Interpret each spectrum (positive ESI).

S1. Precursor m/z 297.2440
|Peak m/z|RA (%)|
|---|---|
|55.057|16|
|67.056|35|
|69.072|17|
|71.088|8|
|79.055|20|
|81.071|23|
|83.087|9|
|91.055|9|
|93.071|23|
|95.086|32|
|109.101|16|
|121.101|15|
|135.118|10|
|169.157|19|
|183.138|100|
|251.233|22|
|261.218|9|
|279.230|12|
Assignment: Ion formula C18H33O3+; adduct and structure open. RT = 7.7 min.
Peaks:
m/z 67.056 C5H7+
m/z 79.055 C6H7+
m/z 81.071 C6H9+
m/z 83.087 C6H11+
m/z 91.055 C7H7+
m/z 93.071 C7H9+
m/z 95.086 C7H11+
m/z 109.101 C8H13+
m/z 121.101 C9H13+
m/z 135.118 C10H15+
m/z 183.138 C11H19O2+
m/z 279.230 C18H31O2+ loss of H2O

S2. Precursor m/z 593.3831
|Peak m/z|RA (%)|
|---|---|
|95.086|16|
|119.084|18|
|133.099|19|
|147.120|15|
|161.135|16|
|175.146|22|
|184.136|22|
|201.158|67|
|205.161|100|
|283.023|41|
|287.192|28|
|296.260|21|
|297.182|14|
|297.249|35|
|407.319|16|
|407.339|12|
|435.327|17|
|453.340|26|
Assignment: No annotation. RT = 7.7 min

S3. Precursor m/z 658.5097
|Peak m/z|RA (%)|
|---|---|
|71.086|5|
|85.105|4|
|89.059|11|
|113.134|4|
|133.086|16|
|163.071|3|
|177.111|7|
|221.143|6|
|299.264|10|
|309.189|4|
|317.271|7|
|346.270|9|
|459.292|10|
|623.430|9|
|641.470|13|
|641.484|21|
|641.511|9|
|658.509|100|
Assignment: Ion formula C33H72NO11+; adduct and structure open. Likely class: Organooxygen compounds. RT = 7.8 min.
Peaks:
m/z 71.086 C5H11+
m/z 89.059 C4H9O2+
m/z 113.134 C8H17+
m/z 133.086 C6H13O3+
m/z 177.111 C8H17O4+
m/z 309.189 C14H29O7+
m/z 317.271 C18H37O4+
m/z 641.484 C33H69O11+ loss of NH3
m/z 658.509 C33H72NO11+ (precursor)

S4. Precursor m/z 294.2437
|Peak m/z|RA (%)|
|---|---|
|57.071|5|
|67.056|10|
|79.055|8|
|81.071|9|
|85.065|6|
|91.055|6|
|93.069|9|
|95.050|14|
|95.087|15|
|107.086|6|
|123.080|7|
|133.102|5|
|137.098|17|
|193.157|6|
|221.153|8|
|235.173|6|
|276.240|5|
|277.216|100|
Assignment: Ion formula C18H32NO2+; adduct and structure open. RT = 7.8 min.
Peaks:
m/z 57.071 C4H9+
m/z 67.056 C5H7+
m/z 79.055 C6H7+
m/z 81.071 C6H9+
m/z 85.065 C5H9O+
m/z 91.055 C7H7+
m/z 93.069 C7H9+
m/z 95.050 C6H7O+
m/z 95.087 C7H11+
m/z 107.086 C8H11+
m/z 123.080 C8H11O+
m/z 133.102 C10H13+
m/z 193.157 C13H21O+
m/z 221.153 C14H21O2+ loss of C4H11N
m/z 277.216 C18H29O2+ loss of NH3

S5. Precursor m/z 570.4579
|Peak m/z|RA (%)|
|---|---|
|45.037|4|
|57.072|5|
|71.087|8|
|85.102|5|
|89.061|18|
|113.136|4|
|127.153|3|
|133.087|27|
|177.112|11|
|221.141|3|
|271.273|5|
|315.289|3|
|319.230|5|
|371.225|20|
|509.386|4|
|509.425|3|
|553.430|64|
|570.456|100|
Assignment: C29H64NO9+; most likely C29H60O9 as [M+NH4]+. No structure assigned. Likely class: Organooxygen compounds. RT = 7.8 min.
Peaks:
m/z 71.087 C5H11+
m/z 85.102 C6H13+
m/z 89.061 C4H9O2+
m/z 133.087 C6H13O3+
m/z 177.112 C8H17O4+
m/z 371.225 C16H35O9+
m/z 553.430 C29H61O9+ loss of NH3
m/z 570.456 C29H64NO9+ (precursor)
Ranked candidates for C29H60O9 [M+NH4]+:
CCCCCCCCCCCCCOCCOCCOCCOCCOCCOCCOCCOCCO 33%
CC(C)CCCCCCCCCCOCCOCCOCCOCCOCCOCCOCCOCCO 7%
not listed 60%

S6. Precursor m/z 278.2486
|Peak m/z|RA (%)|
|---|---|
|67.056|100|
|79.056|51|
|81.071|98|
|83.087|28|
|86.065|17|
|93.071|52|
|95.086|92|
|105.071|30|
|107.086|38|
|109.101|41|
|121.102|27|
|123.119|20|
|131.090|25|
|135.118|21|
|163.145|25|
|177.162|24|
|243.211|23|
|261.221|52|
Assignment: Ion formula C18H32NO+; adduct and structure open. RT = 7.9 min.
Peaks:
m/z 67.056 C5H7+
m/z 79.056 C6H7+
m/z 81.071 C6H9+
m/z 93.071 C7H9+
m/z 95.086 C7H11+
m/z 105.071 C8H9+
m/z 107.086 C8H11+
m/z 109.101 C8H13+
m/z 121.102 C9H13+
m/z 123.119 C9H15+
m/z 135.118 C10H15+
m/z 243.211 C18H27+ loss of H2O + NH3
m/z 261.221 C18H29O+ loss of NH3

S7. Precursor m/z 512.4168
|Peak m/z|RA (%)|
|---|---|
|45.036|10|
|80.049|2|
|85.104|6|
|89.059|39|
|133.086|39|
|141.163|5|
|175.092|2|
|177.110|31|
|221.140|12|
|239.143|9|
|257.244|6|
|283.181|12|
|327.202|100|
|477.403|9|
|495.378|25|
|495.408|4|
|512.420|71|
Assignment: C26H58NO8+; most likely C26H54O8 as [M+NH4]+. No structure assigned. RT = 7.9 min.
Peaks:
m/z 89.059 C4H9O2+
m/z 133.086 C6H13O3+
m/z 141.163 C10H21+
m/z 221.140 C10H21O5+
m/z 327.202 C14H31O8+
m/z 512.420 C26H58NO8+ (precursor)
Ranked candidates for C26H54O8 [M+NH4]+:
Dodecylheptaglycol, CCCCCCCCCCCCOCCOCCOCCOCCOCCOCCOCCO 18%
CCCCCCCCCCC(C)OCCOCCOCCOCCOCCOCCOCCO (in silico) 7%
CCCCCCCC(CCCC)OCCOCCOCCOCCOCCOCCOCCO 6%
not listed 69%

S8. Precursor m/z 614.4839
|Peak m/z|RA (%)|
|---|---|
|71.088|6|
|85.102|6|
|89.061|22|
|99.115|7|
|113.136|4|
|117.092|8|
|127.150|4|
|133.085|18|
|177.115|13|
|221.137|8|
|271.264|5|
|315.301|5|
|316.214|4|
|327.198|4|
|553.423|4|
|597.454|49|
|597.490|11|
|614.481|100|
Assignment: Ion formula C31H68NO10+; adduct and structure open. RT = 7.9 min.
Peaks:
m/z 85.102 C6H13+
m/z 89.061 C4H9O2+
m/z 117.092 C6H13O2+
m/z 133.085 C6H13O3+
m/z 221.137 C10H21O5+
m/z 271.264 C17H35O2+
m/z 316.214 C16H30NO5+
m/z 597.454 C31H65O10+ loss of NH3
m/z 614.481 C31H68NO10+ (precursor)

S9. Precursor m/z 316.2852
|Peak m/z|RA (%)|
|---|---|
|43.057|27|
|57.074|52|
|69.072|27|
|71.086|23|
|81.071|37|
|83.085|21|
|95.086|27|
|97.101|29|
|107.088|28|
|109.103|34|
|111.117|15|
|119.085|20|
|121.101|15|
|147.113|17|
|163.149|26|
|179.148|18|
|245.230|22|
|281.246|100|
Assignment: C18H38NO3+; most likely C18H34O3 as [M+NH4]+. No structure assigned. RT = 7.9 min.
Peaks:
m/z 71.086 C5H11+
m/z 81.071 C6H9+
m/z 83.085 C6H11+
m/z 95.086 C7H11+
m/z 97.101 C7H13+
m/z 109.103 C8H13+
m/z 111.117 C8H15+
m/z 119.085 C9H11+
m/z 121.101 C9H13+
m/z 163.149 C12H19+
m/z 281.246 C18H33O2+ loss of H2O + NH3
Ranked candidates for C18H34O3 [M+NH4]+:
12-Oxooctadecanoic acid, CCCCCCC(=O)CCCCCCCCCCC(=O)O 10%
10-Oxooctadecanoic acid, CCCCCCCCC(=O)CCCCCCCCC(=O)O 10%
9-Oxooctadecanoic acid, CCCCCCCCCC(=O)CCCCCCCC(=O)O 5%
not listed 75%

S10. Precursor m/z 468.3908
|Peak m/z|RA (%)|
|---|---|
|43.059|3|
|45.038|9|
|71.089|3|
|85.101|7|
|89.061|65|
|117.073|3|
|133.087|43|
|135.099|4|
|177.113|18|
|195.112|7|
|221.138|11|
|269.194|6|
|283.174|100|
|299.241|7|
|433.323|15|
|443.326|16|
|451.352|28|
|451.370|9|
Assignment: C24H54NO7+; most likely C24H50O7 as [M+NH4]+. No structure assigned. RT = 7.9 min.
Peaks:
m/z 85.101 C6H13+
m/z 283.174 C12H27O7+
Ranked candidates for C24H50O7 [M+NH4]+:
Hexaethylene glycol monododecyl ether, CCCCCCCCCCCCOCCOCCOCCOCCOCCOCCO 35%
CCCCCCCCCCC(C)OCCOCCOCCOCCOCCOCCO (in silico) 8%
not listed 57%

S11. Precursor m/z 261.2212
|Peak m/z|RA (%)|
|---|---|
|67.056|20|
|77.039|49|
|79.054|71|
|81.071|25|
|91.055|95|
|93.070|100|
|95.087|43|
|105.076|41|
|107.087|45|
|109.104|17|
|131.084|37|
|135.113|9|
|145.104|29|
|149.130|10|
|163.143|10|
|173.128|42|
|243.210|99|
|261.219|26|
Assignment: Ion formula C18H29O+; adduct and structure open. RT = 7.9 min.
Peaks:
m/z 67.056 C5H7+
m/z 77.039 C6H5+
m/z 79.054 C6H7+
m/z 81.071 C6H9+
m/z 91.055 C7H7+
m/z 93.070 C7H9+
m/z 95.087 C7H11+
m/z 107.087 C8H11+
m/z 243.210 C18H27+ loss of H2O
m/z 261.219 C18H29O+ (precursor)
Ranked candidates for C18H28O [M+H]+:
C1=C2C3CCCCC3OC3(CCCCC3)C2CCC1 7%
O=CC12CCCC1C1CCC3CCCCC3C1CC2 4%
not listed 89%

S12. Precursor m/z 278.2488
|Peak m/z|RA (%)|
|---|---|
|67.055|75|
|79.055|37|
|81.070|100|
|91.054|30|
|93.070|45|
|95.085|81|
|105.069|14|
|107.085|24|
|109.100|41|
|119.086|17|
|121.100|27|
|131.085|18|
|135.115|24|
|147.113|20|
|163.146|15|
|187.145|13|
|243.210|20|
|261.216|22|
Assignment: Ion formula C18H32NO+; adduct and structure open. Likely class: Fatty Acyls. RT = 7.9 min.
Peaks:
m/z 67.055 C5H7+
m/z 79.055 C6H7+
m/z 81.070 C6H9+
m/z 91.054 C7H7+
m/z 93.070 C7H9+
m/z 95.085 C7H11+
m/z 105.069 C8H9+
m/z 107.085 C8H11+
m/z 109.100 C8H13+
m/z 119.086 C9H11+
m/z 121.100 C9H13+
m/z 131.085 C10H11+
m/z 243.210 C18H27+ loss of H2O + NH3

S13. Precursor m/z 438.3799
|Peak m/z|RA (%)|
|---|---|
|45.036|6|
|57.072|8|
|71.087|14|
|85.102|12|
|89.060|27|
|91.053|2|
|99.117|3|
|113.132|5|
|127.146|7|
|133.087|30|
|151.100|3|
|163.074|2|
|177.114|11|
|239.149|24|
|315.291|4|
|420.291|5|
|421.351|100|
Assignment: C23H52NO6+; most likely C23H48O6 as [M+NH4]+. No structure assigned. RT = 7.9 min.
Peaks:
m/z 71.087 C5H11+
m/z 85.102 C6H13+
m/z 113.132 C8H17+
m/z 239.149 C10H23O6+
m/z 421.351 C23H49O6+ loss of NH3
Ranked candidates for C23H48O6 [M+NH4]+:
2-[2-[2-[2-(2-tridecoxyethoxy)ethoxy]ethoxy]ethoxy]ethanol, CCCCCCCCCCCCCOCCOCCOCCOCCOCCO 13%
CC(C)CCCCCCCCCCOCCOCCOCCOCCOCCO 9%
CCCCCCCCCCC(C)COCCOCCOCCOCCOCCO (in silico) 3%
not listed 75%

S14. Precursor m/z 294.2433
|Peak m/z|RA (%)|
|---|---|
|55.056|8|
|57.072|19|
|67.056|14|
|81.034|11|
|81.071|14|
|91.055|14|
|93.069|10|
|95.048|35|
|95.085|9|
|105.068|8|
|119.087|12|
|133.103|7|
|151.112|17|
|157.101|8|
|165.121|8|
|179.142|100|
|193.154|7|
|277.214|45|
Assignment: Ion formula C18H32NO2+; adduct and structure open. RT = 8.0 min.
Peaks:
m/z 55.056 C4H7+
m/z 57.072 C4H9+
m/z 67.056 C5H7+
m/z 81.034 C5H5O+
m/z 81.071 C6H9+
m/z 91.055 C7H7+
m/z 93.069 C7H9+
m/z 95.048 C6H7O+
m/z 95.085 C7H11+
m/z 119.087 C9H11+
m/z 133.103 C10H13+
m/z 151.112 C10H15O+
m/z 157.101 C12H13+
m/z 179.142 C12H19O+

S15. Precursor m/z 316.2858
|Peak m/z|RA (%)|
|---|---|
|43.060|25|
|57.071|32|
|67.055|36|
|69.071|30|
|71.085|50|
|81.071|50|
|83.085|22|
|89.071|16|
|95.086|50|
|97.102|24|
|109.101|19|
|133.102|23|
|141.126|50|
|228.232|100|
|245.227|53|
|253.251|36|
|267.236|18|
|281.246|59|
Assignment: Ion formula C18H38NO3+; adduct and structure open. RT = 8.0 min.
Peaks:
m/z 57.071 C4H9+
m/z 67.055 C5H7+
m/z 69.071 C5H9+
m/z 71.085 C5H11+
m/z 81.071 C6H9+
m/z 83.085 C6H11+
m/z 95.086 C7H11+
m/z 97.102 C7H13+
m/z 109.101 C8H13+
m/z 133.102 C10H13+
m/z 141.126 C9H17O+
m/z 228.232 C14H30NO+ loss of C4H8O2
m/z 245.227 C18H29+ loss of H9NO3
m/z 253.251 C17H33O+ loss of CH5NO2
m/z 281.246 C18H33O2+ loss of H2O + NH3

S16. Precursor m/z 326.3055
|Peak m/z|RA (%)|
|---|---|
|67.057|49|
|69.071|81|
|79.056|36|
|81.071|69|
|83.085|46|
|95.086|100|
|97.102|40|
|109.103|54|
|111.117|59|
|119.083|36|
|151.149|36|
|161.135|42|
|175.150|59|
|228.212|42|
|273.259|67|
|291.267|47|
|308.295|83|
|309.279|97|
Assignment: Ion formula C20H40NO2+; adduct and structure open. RT = 8.0 min.
Peaks:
m/z 69.071 C5H9+
m/z 81.071 C6H9+
m/z 83.085 C6H11+
m/z 95.086 C7H11+
m/z 97.102 C7H13+
m/z 111.117 C8H15+
m/z 151.149 C11H19+
m/z 273.259 C20H33+ loss of 2 H2O + NH3
m/z 291.267 C20H35O+ loss of H2O + NH3
m/z 308.295 C20H38NO+ loss of H2O
m/z 309.279 C20H37O2+ loss of NH3

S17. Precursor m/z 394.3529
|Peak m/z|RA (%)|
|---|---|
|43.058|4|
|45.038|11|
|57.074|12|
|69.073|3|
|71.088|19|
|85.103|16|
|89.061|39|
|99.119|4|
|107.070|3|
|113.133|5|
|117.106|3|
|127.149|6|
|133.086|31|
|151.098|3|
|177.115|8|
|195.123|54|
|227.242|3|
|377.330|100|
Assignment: C21H48NO5+; most likely C21H44O5 as [M+NH4]+. No structure assigned. RT = 8.0 min.
Peaks:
m/z 113.133 C8H17+
m/z 127.149 C9H19+
m/z 195.123 C8H19O5+
m/z 377.330 C21H45O5+ loss of NH3
Ranked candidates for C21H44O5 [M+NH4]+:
2-[2-[2-(2-tridecoxyethoxy)ethoxy]ethoxy]ethanol, CCCCCCCCCCCCCOCCOCCOCCOCCO 25%
2-[2-[2-[2-(11-methyldodecoxy)ethoxy]ethoxy]ethoxy]ethanol, CC(C)CCCCCCCCCCOCCOCCOCCOCCO 3%
not listed 72%

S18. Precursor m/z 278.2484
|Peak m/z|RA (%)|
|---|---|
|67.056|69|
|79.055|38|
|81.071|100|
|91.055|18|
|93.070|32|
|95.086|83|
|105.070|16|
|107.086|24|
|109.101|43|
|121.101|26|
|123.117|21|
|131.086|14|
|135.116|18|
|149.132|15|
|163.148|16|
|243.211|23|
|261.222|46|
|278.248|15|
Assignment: Ion formula C18H32NO+; adduct and structure open. RT = 8.0 min.
Peaks:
m/z 79.055 C6H7+
m/z 81.071 C6H9+
m/z 91.055 C7H7+
m/z 93.070 C7H9+
m/z 95.086 C7H11+
m/z 105.070 C8H9+
m/z 107.086 C8H11+
m/z 109.101 C8H13+
m/z 121.101 C9H13+
m/z 123.117 C9H15+
m/z 131.086 C10H11+
m/z 135.116 C10H15+
m/z 149.132 C11H17+
m/z 163.148 C12H19+
m/z 243.211 C18H27+ loss of H2O + NH3
m/z 261.222 C18H29O+ loss of NH3
m/z 278.248 C18H32NO+ (precursor)

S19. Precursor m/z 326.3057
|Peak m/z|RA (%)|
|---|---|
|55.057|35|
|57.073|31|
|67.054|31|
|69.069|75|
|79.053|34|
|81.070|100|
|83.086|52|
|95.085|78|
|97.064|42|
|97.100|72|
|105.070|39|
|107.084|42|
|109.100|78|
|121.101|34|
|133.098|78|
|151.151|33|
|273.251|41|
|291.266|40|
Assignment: Ion formula C20H40NO2+; adduct and structure open. RT = 8.1 min.
Peaks:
m/z 67.054 C5H7+
m/z 69.069 C5H9+
m/z 79.053 C6H7+
m/z 81.070 C6H9+
m/z 83.086 C6H11+
m/z 95.085 C7H11+
m/z 97.064 C6H9O+
m/z 97.100 C7H13+
m/z 105.070 C8H9+
m/z 109.100 C8H13+
m/z 121.101 C9H13+
m/z 291.266 C20H35O+ loss of H2O + NH3

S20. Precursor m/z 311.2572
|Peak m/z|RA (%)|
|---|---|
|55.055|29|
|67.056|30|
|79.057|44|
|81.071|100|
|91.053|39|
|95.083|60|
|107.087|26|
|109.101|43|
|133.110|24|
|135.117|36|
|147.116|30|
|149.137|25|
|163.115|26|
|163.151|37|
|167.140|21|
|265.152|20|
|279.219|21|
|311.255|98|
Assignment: Ion formula C19H35O3+; adduct and structure open. RT = 8.1 min.
Peaks:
m/z 55.055 C4H7+
m/z 67.056 C5H7+
m/z 81.071 C6H9+
m/z 91.053 C7H7+
m/z 107.087 C8H11+
m/z 109.101 C8H13+
m/z 135.117 C10H15+
m/z 147.116 C11H15+
m/z 311.255 C19H35O3+ (precursor)
Ranked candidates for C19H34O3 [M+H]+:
S-Methoprene, COC(C)(C)CCCC(C)CC=CC(C)=CC(=O)OC(C)C 7%
not listed 93%

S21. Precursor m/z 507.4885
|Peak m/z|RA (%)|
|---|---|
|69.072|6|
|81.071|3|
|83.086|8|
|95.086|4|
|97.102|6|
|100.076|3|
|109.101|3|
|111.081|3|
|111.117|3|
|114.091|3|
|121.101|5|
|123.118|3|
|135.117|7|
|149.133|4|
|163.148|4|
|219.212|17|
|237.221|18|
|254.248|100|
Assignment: Ion formula C32H63N2O2+; adduct and structure open. RT = 8.1 min.
Peaks:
m/z 83.086 C6H11+
m/z 97.102 C7H13+
m/z 121.101 C9H13+
m/z 135.117 C10H15+
m/z 149.133 C11H17+
m/z 163.148 C12H19+
m/z 219.212 C16H27+
m/z 237.221 C16H29O+
m/z 254.248 C16H32NO+

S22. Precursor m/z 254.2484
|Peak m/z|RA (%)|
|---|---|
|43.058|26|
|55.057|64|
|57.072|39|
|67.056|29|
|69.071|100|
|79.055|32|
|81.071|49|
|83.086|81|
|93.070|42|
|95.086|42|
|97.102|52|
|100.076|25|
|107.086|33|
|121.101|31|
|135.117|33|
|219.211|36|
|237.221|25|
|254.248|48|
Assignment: Ion formula C16H32NO+; adduct and structure open. RT = 8.1 min.
Peaks:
m/z 67.056 C5H7+
m/z 69.071 C5H9+
m/z 79.055 C6H7+
m/z 81.071 C6H9+
m/z 83.086 C6H11+
m/z 93.070 C7H9+
m/z 95.086 C7H11+
m/z 97.102 C7H13+
m/z 100.076 C5H10NO+
m/z 107.086 C8H11+
m/z 121.101 C9H13+
m/z 135.117 C10H15+
m/z 219.211 C16H27+ loss of H2O + NH3
m/z 237.221 C16H29O+ loss of NH3
m/z 254.248 C16H32NO+ (precursor)

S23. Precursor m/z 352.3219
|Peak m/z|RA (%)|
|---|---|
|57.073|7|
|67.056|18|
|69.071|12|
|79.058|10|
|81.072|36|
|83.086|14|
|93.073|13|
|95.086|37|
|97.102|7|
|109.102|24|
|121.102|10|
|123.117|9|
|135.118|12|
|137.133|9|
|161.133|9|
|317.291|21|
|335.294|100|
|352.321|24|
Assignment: Ion formula C22H42NO2+; adduct and structure open. RT = 8.2 min.
Peaks:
m/z 69.071 C5H9+
m/z 81.072 C6H9+
m/z 83.086 C6H11+
m/z 95.086 C7H11+
m/z 97.102 C7H13+
m/z 109.102 C8H13+
m/z 121.102 C9H13+
m/z 123.117 C9H15+
m/z 135.118 C10H15+
m/z 137.133 C10H17+
m/z 161.133 C12H17+
m/z 335.294 C22H39O2+ loss of NH3
m/z 352.321 C22H42NO2+ (precursor)

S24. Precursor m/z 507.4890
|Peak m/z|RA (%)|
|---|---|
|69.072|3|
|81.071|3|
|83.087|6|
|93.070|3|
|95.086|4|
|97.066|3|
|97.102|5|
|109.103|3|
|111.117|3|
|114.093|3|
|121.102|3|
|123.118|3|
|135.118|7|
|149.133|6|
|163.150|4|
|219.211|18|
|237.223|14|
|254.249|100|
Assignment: Ion formula C32H63N2O2+; adduct and structure open. RT = 8.2 min.
Peaks:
m/z 83.087 C6H11+
m/z 97.102 C7H13+
m/z 135.118 C10H15+
m/z 149.133 C11H17+
m/z 219.211 C16H27+
m/z 237.223 C16H29O+
m/z 254.249 C16H32NO+

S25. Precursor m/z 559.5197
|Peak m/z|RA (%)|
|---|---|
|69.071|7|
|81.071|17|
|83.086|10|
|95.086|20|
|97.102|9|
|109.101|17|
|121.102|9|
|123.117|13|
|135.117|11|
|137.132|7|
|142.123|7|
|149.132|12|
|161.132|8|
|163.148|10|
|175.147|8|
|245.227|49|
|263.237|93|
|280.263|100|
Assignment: Ion formula C36H67N2O2+; adduct and structure open. RT = 8.3 min.
Peaks:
m/z 69.071 C5H9+
m/z 81.071 C6H9+
m/z 83.086 C6H11+
m/z 95.086 C7H11+
m/z 97.102 C7H13+
m/z 109.101 C8H13+
m/z 121.102 C9H13+
m/z 123.117 C9H15+
m/z 135.117 C10H15+
m/z 137.132 C10H17+
m/z 142.123 C8H16NO+
m/z 149.132 C11H17+
m/z 161.132 C12H17+
m/z 163.148 C12H19+
m/z 175.147 C13H19+
m/z 245.227 C18H29+
m/z 263.237 C18H31O+
m/z 280.263 C18H34NO+

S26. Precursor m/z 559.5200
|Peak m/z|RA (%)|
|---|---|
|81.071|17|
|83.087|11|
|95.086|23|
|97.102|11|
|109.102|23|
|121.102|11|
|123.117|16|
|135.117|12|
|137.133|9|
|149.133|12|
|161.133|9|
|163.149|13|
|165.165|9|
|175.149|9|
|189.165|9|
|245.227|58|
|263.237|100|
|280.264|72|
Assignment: Ion formula C36H67N2O2+; adduct and structure open. RT = 8.3 min.
Peaks:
m/z 81.071 C6H9+
m/z 83.087 C6H11+
m/z 95.086 C7H11+
m/z 97.102 C7H13+
m/z 109.102 C8H13+
m/z 121.102 C9H13+
m/z 123.117 C9H15+
m/z 135.117 C10H15+
m/z 137.133 C10H17+
m/z 149.133 C11H17+
m/z 161.133 C12H17+
m/z 163.149 C12H19+
m/z 165.165 C12H21+
m/z 175.149 C13H19+
m/z 189.165 C14H21+
m/z 245.227 C18H29+
m/z 263.237 C18H31O+
m/z 280.264 C18H34NO+

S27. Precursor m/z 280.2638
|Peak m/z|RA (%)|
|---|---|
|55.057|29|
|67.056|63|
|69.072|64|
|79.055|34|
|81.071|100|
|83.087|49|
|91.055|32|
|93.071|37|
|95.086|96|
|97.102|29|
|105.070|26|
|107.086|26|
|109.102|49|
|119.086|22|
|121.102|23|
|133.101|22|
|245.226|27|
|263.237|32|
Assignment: Ion formula C18H34NO+; adduct and structure open. Likely class: Fatty Acyls. RT = 8.3 min.
Peaks:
m/z 69.072 C5H9+
m/z 79.055 C6H7+
m/z 81.071 C6H9+
m/z 83.087 C6H11+
m/z 91.055 C7H7+
m/z 93.071 C7H9+
m/z 95.086 C7H11+
m/z 97.102 C7H13+
m/z 105.070 C8H9+
m/z 107.086 C8H11+
m/z 109.102 C8H13+
m/z 119.086 C9H11+
m/z 121.102 C9H13+
m/z 133.101 C10H13+
m/z 245.226 C18H29+ loss of H2O + NH3
m/z 263.237 C18H31O+ loss of NH3

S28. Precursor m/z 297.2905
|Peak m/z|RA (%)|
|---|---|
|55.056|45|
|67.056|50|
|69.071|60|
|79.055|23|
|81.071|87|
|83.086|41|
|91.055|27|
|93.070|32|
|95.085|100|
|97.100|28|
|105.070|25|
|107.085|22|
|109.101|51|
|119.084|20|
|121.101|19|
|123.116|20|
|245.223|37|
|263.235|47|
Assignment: Best ion formula, uncertain: C18H37N2O+. Another ion of the same compound would help confirm this. RT = 8.3 min.
Peaks:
m/z 55.056 C4H7+
m/z 67.056 C5H7+
m/z 69.071 C5H9+
m/z 79.055 C6H7+
m/z 81.071 C6H9+
m/z 83.086 C6H11+
m/z 91.055 C7H7+
m/z 93.070 C7H9+
m/z 95.085 C7H11+
m/z 97.100 C7H13+
m/z 105.070 C8H9+
m/z 107.085 C8H11+
m/z 109.101 C8H13+
m/z 119.084 C9H11+
m/z 121.101 C9H13+
m/z 123.116 C9H15+

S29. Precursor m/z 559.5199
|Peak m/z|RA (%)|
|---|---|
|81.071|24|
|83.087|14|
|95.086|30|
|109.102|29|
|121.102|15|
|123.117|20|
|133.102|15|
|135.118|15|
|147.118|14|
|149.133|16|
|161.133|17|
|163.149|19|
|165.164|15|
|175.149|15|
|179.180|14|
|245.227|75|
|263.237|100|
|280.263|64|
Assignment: Ion formula C36H67N2O2+; adduct and structure open. RT = 8.3 min.
Peaks:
m/z 81.071 C6H9+
m/z 83.087 C6H11+
m/z 95.086 C7H11+
m/z 109.102 C8H13+
m/z 121.102 C9H13+
m/z 123.117 C9H15+
m/z 133.102 C10H13+
m/z 135.118 C10H15+
m/z 147.118 C11H15+
m/z 149.133 C11H17+
m/z 161.133 C12H17+
m/z 163.149 C12H19+
m/z 165.164 C12H21+
m/z 175.149 C13H19+
m/z 179.180 C13H23+
m/z 245.227 C18H29+
m/z 263.237 C18H31O+
m/z 280.263 C18H34NO+

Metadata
Source given for the study: unidentified soil organisms
Instrument: TripleTOF 5600
Sample: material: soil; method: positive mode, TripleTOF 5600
Data set: Nitrogen deposition soil samples
